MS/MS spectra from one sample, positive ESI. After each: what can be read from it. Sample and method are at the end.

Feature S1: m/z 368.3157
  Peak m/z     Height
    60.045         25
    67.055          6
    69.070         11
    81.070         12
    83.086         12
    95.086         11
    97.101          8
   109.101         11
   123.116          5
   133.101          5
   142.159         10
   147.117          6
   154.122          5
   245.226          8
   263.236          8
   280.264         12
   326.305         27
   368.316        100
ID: Ion formula probably C22H42NO3+. Observed at 514 s.
Peak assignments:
- m/z 368.316 C22H42NO3+ precursor
- m/z 326.305 C20H40NO2+
- m/z 280.264 C18H34NO+
- m/z 263.236 C18H31O+
- m/z 154.122 C9H16NO+
- m/z 147.117 C11H15+
- m/z 142.159 C9H20N+
- m/z 133.101 C10H13+
- m/z 123.116 C9H15+
- m/z 109.101 C8H13+
- m/z 97.101 C7H13+
- m/z 95.086 C7H11+
- m/z 83.086 C6H11+
- m/z 81.070 C6H9+
- m/z 69.070 C5H9+
- m/z 67.055 C5H7+
- m/z 60.045 C2H6NO+

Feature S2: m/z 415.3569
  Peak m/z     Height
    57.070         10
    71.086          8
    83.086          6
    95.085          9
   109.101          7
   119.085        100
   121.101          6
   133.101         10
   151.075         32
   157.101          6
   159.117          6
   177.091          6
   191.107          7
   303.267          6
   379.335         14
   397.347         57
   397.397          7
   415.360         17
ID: The ion is C28H47O2+. Likely class: Steroids and steroid derivatives. Observed at 520 s.
Peak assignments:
- m/z 415.360 C28H47O2+ precursor
- m/z 397.347 C28H45O+
- m/z 379.335 C28H43+
- m/z 303.267 C21H35O+
- m/z 191.107 C12H15O2+
- m/z 177.091 C11H13O2+
- m/z 159.117 C12H15+
- m/z 157.101 C12H13+
- m/z 151.075 C9H11O2+
- m/z 133.101 C10H13+
- m/z 121.101 C9H13+
- m/z 119.085 C9H11+
- m/z 109.101 C8H13+
- m/z 95.085 C7H11+
- m/z 83.086 C6H11+
- m/z 71.086 C5H11+
- m/z 57.070 C4H9+

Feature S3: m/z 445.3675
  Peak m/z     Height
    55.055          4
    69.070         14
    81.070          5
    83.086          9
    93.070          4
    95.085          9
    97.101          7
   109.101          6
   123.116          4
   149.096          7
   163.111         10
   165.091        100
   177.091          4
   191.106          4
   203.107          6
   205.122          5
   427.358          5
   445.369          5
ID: The ion is C29H49O3+. Likely class: Prenol lipids. Observed at 527 s.
Peak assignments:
- m/z 445.369 C29H49O3+ precursor
- m/z 427.358 C29H47O2+
- m/z 205.122 C13H17O2+
- m/z 203.107 C13H15O2+
- m/z 191.106 C12H15O2+
- m/z 177.091 C11H13O2+
- m/z 165.091 C10H13O2+
- m/z 163.111 C11H15O+
- m/z 149.096 C10H13O+
- m/z 123.116 C9H15+
- m/z 109.101 C8H13+
- m/z 97.101 C7H13+
- m/z 95.085 C7H11+
- m/z 93.070 C7H9+
- m/z 83.086 C6H11+
- m/z 81.070 C6H9+
- m/z 69.070 C5H9+
- m/z 55.055 C4H7+

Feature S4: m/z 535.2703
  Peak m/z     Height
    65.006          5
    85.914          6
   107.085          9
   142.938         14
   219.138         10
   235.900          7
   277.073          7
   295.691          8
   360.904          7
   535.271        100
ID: Not annotated. Observed at 535 s.

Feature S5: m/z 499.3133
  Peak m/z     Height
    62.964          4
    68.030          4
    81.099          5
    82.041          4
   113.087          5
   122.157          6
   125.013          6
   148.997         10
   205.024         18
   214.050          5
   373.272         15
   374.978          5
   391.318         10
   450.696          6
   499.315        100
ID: Not annotated. Observed at 537 s.

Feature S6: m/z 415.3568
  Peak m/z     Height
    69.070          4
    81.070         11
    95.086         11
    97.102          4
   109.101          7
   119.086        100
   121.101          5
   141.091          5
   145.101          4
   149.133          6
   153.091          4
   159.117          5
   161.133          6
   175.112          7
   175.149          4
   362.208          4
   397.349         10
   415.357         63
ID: The ion is C28H47O2+. Likely class: Steroids and steroid derivatives. Observed at 547 s.
Peak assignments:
- m/z 415.357 C28H47O2+ precursor
- m/z 175.112 C12H15O+
- m/z 161.133 C12H17+
- m/z 159.117 C12H15+
- m/z 149.133 C11H17+
- m/z 145.101 C11H13+
- m/z 141.091 C8H13O2+
- m/z 121.101 C9H13+
- m/z 119.086 C9H11+
- m/z 109.101 C8H13+
- m/z 97.102 C7H13+
- m/z 95.086 C7H11+
- m/z 81.070 C6H9+
- m/z 69.070 C5H9+

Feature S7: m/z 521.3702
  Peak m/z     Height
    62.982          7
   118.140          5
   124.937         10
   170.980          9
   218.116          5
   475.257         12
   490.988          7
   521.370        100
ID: No annotation. Observed at 549 s.

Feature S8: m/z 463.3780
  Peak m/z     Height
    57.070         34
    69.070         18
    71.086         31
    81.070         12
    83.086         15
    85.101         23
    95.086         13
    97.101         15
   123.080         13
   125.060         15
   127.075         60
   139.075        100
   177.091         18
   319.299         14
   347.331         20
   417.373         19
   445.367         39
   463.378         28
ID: The ion is C29H51O4+. Observed at 555 s.
Peak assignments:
- m/z 463.378 C29H51O4+ precursor
- m/z 445.367 C29H49O3+
- m/z 417.373 C28H49O2+
- m/z 347.331 C24H43O+
- m/z 319.299 C22H39O+
- m/z 177.091 C11H13O2+
- m/z 139.075 C8H11O2+
- m/z 127.075 C7H11O2+
- m/z 125.060 C7H9O2+
- m/z 123.080 C8H11O+
- m/z 97.101 C7H13+
- m/z 95.086 C7H11+
- m/z 85.101 C6H13+
- m/z 83.086 C6H11+
- m/z 81.070 C6H9+
- m/z 71.086 C5H11+
- m/z 69.070 C5H9+
- m/z 57.070 C4H9+

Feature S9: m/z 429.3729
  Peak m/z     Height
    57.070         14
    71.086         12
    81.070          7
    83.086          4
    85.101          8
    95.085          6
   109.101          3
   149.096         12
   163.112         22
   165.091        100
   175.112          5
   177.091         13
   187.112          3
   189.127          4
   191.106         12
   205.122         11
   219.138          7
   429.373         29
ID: The ion is C29H49O2+. Likely class: Prenol lipids. Observed at 582 s.
Candidates, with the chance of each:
- Cc1c(C)c2c(c(C)c1O)C=CC(C)(CCCC(C)CCCC(C)CCCC(C)C)O2 as [M+H]+ 0.12
- Tocopherylquinone, CC1=C(C)C(=O)C(CCC(C)(O)CCCC(C)CCCC(C)CCCC(C)C)=C(C)C1=O as [M+H-H2O]+ 0.09
- Cc1c(C)c2c(c(C)c1O)CCC(C)(CCCC(C)CCCC(C)CCCC(C)(C)O)O2 as [M+H-H2O]+ 0.04
- 13-hydroxy-alpha-tocopherol, Cc1c(C)c2c(c(C)c1O)CCC(C)(CCCC(C)CCCC(C)CCCC(C)CO)O2 as [M+H-H2O]+ 0.03
- something else 0.72
Peak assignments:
- m/z 429.373 C29H49O2+ precursor
- m/z 219.138 C14H19O2+
- m/z 205.122 C13H17O2+
- m/z 191.106 C12H15O2+
- m/z 177.091 C11H13O2+
- m/z 175.112 C12H15O+
- m/z 165.091 C10H13O2+
- m/z 163.112 C11H15O+
- m/z 149.096 C10H13O+
- m/z 95.085 C7H11+
- m/z 85.101 C6H13+
- m/z 83.086 C6H11+
- m/z 81.070 C6H9+
- m/z 71.086 C5H11+
- m/z 57.070 C4H9+

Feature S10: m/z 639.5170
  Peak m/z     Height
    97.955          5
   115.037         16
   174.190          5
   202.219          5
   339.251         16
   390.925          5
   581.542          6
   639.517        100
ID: No confident match or formula. Observed at 614 s.

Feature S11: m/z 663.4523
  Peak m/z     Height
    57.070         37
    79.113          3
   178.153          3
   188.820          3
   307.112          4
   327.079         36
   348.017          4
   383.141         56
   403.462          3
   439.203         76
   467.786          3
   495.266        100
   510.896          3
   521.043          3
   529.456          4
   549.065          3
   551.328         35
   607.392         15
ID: No confident match or formula. Observed at 636 s.

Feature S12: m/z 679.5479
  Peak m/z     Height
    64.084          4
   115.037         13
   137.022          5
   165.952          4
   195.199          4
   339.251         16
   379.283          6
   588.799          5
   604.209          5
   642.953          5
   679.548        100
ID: Unassigned. Observed at 642 s.

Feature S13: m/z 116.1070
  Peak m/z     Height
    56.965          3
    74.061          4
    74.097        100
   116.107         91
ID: The ion is C6H14NO+. Likely class: Carboxylic acids and derivatives. Observed at 649 s.
Peak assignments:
- m/z 116.107 C6H14NO+ precursor
- m/z 74.097 C4H12N+
- m/z 74.061 C3H8NO+

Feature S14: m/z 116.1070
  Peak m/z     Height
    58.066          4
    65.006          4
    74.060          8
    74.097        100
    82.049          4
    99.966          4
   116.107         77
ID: The ion is C6H14NO+. Likely class: Carboxylic acids and derivatives. Observed at 682 s.
Peak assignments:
- m/z 116.107 C6H14NO+ precursor
- m/z 74.097 C4H12N+
- m/z 74.060 C3H8NO+
- m/z 58.066 C3H8N+

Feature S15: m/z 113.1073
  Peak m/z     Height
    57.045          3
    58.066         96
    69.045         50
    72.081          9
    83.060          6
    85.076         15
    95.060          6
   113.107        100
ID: Likely formula C6H12N2 ([M+H]+, ion C6H13N2+). Likely class: Organonitrogen compounds. Observed at 705 s.
Candidates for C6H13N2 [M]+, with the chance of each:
- cyanomethyl-ethyl-dimethylazanium, CC[N+](C)(C)CC#N 0.15
- something else 0.85
Peak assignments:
- m/z 113.107 C6H13N2+ precursor
- m/z 85.076 C4H9N2+
- m/z 83.060 C4H7N2+
- m/z 72.081 C4H10N+
- m/z 69.045 C3H5N2+
- m/z 58.066 C3H8N+

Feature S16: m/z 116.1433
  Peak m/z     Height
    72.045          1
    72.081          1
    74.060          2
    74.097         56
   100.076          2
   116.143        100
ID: Likely formula C7H17N ([M+H]+, ion C7H18N+). Likely class: Organonitrogen compounds. Observed at 707 s.
Peak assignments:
- m/z 116.143 C7H18N+ precursor
- m/z 74.097 C4H12N+

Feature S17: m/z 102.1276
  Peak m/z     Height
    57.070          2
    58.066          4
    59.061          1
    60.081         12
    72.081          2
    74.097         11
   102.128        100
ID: The ion is C6H16N+. Likely class: Organonitrogen compounds. Observed at 708 s.
Peak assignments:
- m/z 102.128 C6H16N+ precursor
- m/z 74.097 C4H12N+
- m/z 72.081 C4H10N+
- m/z 60.081 C3H10N+
- m/z 58.066 C3H8N+
- m/z 57.070 C4H9+

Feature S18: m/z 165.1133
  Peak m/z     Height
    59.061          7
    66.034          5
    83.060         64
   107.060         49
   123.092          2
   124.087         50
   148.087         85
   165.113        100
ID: The ion is C8H13N4+. Observed at 708 s.
Peak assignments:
- m/z 165.113 C8H13N4+ precursor
- m/z 148.087 C8H10N3+
- m/z 124.087 C6H10N3+
- m/z 107.060 C6H7N2+
- m/z 83.060 C4H7N2+
- m/z 66.034 C4H4N+
- m/z 59.061 C2H7N2+

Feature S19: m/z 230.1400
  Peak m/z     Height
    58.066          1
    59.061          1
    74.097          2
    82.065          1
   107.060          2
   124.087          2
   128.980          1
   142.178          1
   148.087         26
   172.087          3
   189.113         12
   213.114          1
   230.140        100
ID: The ion is C12H16N5+. Likely class: Diazines. Observed at 709 s.
Peak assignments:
- m/z 230.140 C12H16N5+ precursor
- m/z 189.113 C10H13N4+
- m/z 172.087 C10H10N3+
- m/z 148.087 C8H10N3+
- m/z 124.087 C6H10N3+
- m/z 107.060 C6H7N2+
- m/z 74.097 C4H12N+

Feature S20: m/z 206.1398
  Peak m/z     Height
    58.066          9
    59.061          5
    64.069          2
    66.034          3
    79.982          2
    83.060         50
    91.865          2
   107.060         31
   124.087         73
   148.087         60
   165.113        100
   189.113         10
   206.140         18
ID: The ion is C10H16N5+. Observed at 710 s.
Peak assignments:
- m/z 206.140 C10H16N5+ precursor
- m/z 189.113 C10H13N4+
- m/z 165.113 C8H13N4+
- m/z 148.087 C8H10N3+
- m/z 124.087 C6H10N3+
- m/z 107.060 C6H7N2+
- m/z 83.060 C4H7N2+
- m/z 59.061 C2H7N2+
- m/z 58.066 C3H8N+

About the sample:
Source given for the study: environmental samples
MS platform: Q Exactive
Method: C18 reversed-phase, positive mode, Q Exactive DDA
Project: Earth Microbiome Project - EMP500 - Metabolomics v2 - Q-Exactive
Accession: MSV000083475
